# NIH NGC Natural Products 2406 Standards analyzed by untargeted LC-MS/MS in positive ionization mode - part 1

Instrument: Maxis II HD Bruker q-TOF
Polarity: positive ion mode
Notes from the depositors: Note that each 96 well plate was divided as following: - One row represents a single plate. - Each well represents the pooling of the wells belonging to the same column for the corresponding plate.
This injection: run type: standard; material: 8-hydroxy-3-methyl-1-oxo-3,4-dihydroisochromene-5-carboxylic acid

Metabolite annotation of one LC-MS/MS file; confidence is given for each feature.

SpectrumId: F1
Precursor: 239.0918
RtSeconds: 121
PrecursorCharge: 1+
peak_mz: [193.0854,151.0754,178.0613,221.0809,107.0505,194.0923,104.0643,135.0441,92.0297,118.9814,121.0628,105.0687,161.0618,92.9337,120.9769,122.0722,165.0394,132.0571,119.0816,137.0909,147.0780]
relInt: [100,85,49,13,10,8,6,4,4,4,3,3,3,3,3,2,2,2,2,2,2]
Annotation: Likely formula C12H14O5 ([M+H]+, ion C12H15O5+). Class: Organooxygen compounds. (p = 0.98).
Assigned peaks: 221.0809 C12H13O4+ loss of H2O | 193.0854 C11H13O3+ loss of CH2O2 | 151.0754 C9H11O2+ loss of C3H4O3 | 135.0441 C8H7O2+ loss of C4H8O3 | 107.0505 C7H7O+ loss of C5H8O4

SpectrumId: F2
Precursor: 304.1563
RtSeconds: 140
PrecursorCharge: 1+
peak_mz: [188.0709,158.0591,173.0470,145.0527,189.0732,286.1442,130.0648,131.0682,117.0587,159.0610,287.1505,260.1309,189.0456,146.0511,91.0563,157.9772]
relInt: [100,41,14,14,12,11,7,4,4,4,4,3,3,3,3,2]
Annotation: Likely formula C17H21NO4 ([M+H]+, ion C17H22NO4+). (p = 0.91).
Assigned peaks: 286.1442 C17H20NO3+ loss of H2O | 188.0709 C11H10NO2+ loss of C6H12O2 | 158.0591 C10H8NO+ loss of C7H14O3 | 130.0648 C9H8N+ loss of C8H14O4

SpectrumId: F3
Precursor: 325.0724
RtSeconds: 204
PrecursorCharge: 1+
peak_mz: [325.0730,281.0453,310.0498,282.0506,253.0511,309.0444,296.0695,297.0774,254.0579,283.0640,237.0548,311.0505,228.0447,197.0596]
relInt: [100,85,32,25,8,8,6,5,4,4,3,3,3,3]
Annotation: Sterigmatocystin, COc1cc2c(c3oc4cccc(O)c4c(=O)c13)C1C=COC1O2 or a close isomer (C18H12O6, [M+H]+). Class: Benzopyrans. (p = 0.97).
Assigned peaks: 325.0730 precursor | 297.0774 C17H13O5+ loss of CO | 281.0453 C16H9O5+ loss of C2H4O | 253.0511 C15H9O4+ loss of C3H4O2
Possible structures for C18H12O6 [M+H]+ (probability): 21% Sterigmatocystin, COc1cc2c(c3oc4cccc(O)c4c(=O)c13)C1C=COC1O2 | 79% not listed

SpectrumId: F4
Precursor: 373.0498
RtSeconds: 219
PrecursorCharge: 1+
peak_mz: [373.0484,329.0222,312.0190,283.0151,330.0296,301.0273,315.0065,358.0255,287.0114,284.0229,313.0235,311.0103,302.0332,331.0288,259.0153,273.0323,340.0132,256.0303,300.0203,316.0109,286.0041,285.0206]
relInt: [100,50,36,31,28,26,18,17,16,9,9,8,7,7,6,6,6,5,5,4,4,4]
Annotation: Likely formula C19H13ClO6 ([M+H]+, ion C19H14ClO6+). Class: Benzopyrans. (p = 0.97).
Assigned peaks: 373.0484 precursor | 329.0222 C17H10ClO5+ loss of C2H4O | 315.0065 C16H8ClO5+ loss of C3H6O | 311.0103 C17H8ClO4+ loss of C2H6O2 | 301.0273 C16H10ClO4+ loss of C3H4O2 | 287.0114 C15H8ClO4+ loss of C4H6O2 | 283.0151 C16H8ClO3+ loss of C3H6O3 | 273.0323 C15H10ClO3+ loss of C4H4O3 | 259.0153 C14H8ClO3+ loss of C5H6O3
Possible structures for C19H13ClO6 [M+H]+ (probability): 30% COc1c(Cl)ccc2oc3cc4c(c(OC)c3c(=O)c12)C1C=COC1O4 | 3% COc1cc2oc3ccc(Cl)c(OC)c3c(=O)c2c2c1C1C=COC1O2 (in silico) | 67% not listed

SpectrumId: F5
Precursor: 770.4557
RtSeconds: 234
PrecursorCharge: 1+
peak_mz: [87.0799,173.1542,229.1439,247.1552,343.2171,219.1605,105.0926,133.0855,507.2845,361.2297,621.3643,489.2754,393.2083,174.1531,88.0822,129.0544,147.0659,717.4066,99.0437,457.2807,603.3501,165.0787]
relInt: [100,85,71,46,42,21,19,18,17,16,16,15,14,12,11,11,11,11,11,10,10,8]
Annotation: The ion is C36H68NO16+. (p = 0.99).
Assigned peaks: 717.4066 C36H61O14+ loss of 2 H2O + NH3 | 507.2845 C24H43O11+ | 457.2807 C24H41O8+ | 247.1552 C12H23O5+ | 229.1439 C12H21O4+ | 219.1605 C11H23O4+ | 173.1542 C10H21O2+ | 147.0659 C6H11O4+ | 133.0855 C6H13O3+ | 129.0544 C6H9O3+ | 105.0926 C5H13O2+ | 99.0437 C5H7O2+ | 87.0799 C5H11O+

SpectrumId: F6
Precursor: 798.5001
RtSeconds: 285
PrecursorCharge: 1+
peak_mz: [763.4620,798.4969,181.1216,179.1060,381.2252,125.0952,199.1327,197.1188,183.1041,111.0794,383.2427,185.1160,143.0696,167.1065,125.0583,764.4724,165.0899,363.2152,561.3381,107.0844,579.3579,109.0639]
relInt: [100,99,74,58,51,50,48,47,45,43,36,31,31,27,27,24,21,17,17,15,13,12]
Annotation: The ion is C42H72NO13+. (p = 0.97).
Assigned peaks: 798.4969 precursor | 763.4620 C42H67O12+ loss of H2O + NH3 | 579.3579 C32H51O9+ | 561.3381 C32H49O8+ | 383.2427 C21H35O6+ | 363.2152 C21H31O5+ | 199.1327 C11H19O3+ | 197.1188 C11H17O3+ | 185.1160 C10H17O3+ | 181.1216 C11H17O2+ | 179.1060 C11H15O2+ | 167.1065 C10H15O2+ | 165.0899 C10H13O2+ | 143.0696 C7H11O3+ | 125.0952 C8H13O+ | 125.0583 C7H9O2+ | 111.0794 C7H11O+ | 109.0639 C7H9O+ | 107.0844 C8H11+

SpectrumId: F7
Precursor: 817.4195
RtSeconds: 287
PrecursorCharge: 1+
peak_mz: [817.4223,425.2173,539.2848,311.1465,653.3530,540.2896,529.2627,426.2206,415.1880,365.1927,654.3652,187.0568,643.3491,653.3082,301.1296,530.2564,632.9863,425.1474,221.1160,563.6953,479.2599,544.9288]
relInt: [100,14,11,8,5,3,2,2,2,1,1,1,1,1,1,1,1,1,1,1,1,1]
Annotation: CCC(C)C(OC(C)=O)C(=O)OC(C(=O)OC(C(=O)OC(C(=O)OC(C(=O)OC(CO)C(O)C(O)C(O)CO)C(C)CC)C(C)CC)C(C)CC)C(C)CC or a close isomer (C38H66O17, [M+Na]+). Class: Peptidomimetics. (p = 1.00).
Assigned peaks: 817.4223 precursor | 301.1296 C14H21O7+ | 187.0568 C6H12NaO5+
Possible structures for C38H66O17 [M+Na]+ (probability): 22% CCC(C)C(OC(C)=O)C(=O)OC(C(=O)OC(C(=O)OC(C(=O)OC(C(=O)OC(CO)C(O)C(O)C(O)CO)C(C)CC)C(C)CC)C(C)CC)C(C)CC | 9% CCC(C)C(OC(C)=O)C(=O)OC(C(=O)OC(C(=O)OC(C(=O)OC(C(=O)OCC(O)C(O)C(O)C(O)CO)C(C)CC)C(C)CC)C(C)CC)C(C)CC | 69% not listed

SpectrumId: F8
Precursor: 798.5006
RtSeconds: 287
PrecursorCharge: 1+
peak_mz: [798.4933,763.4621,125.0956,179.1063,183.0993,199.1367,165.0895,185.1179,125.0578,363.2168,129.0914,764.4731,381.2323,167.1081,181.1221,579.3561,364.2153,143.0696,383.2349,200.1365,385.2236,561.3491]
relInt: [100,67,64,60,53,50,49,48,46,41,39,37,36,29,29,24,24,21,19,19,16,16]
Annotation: The ion is C42H72NO13+. (p = 0.98).
Assigned peaks: 798.4933 precursor | 763.4621 C42H67O12+ loss of H2O + NH3 | 579.3561 C32H51O9+ | 561.3491 C25H53O13+ | 385.2236 C20H33O7+ | 383.2349 C28H31O+ | 364.2153 C20H30NO5+ | 363.2168 C21H31O5+ | 185.1179 C10H17O3+ | 181.1221 C11H17O2+ | 179.1063 C11H15O2+ | 167.1081 C10H15O2+ | 165.0895 C10H13O2+ | 143.0696 C7H11O3+ | 129.0914 C7H13O2+ | 125.0956 C8H13O+ | 125.0578 C7H9O2+

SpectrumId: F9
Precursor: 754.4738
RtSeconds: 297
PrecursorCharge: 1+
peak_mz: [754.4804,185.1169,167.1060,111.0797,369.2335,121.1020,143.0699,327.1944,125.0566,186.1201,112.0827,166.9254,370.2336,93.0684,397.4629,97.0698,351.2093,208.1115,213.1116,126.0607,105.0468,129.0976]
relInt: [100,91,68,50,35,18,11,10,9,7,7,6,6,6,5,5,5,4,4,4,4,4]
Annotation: The ion is C40H68NO12+. (p = 1.00).
Assigned peaks: 754.4804 precursor | 351.2093 C27H27+ | 327.1944 C21H27O3+ | 213.1116 C11H17O4+ | 208.1115 C15H14N+ | 185.1169 C10H17O3+ | 167.1060 C10H15O2+ | 143.0699 C7H11O3+ | 121.1020 C9H13+ | 111.0797 C7H11O+ | 93.0684 C7H9+
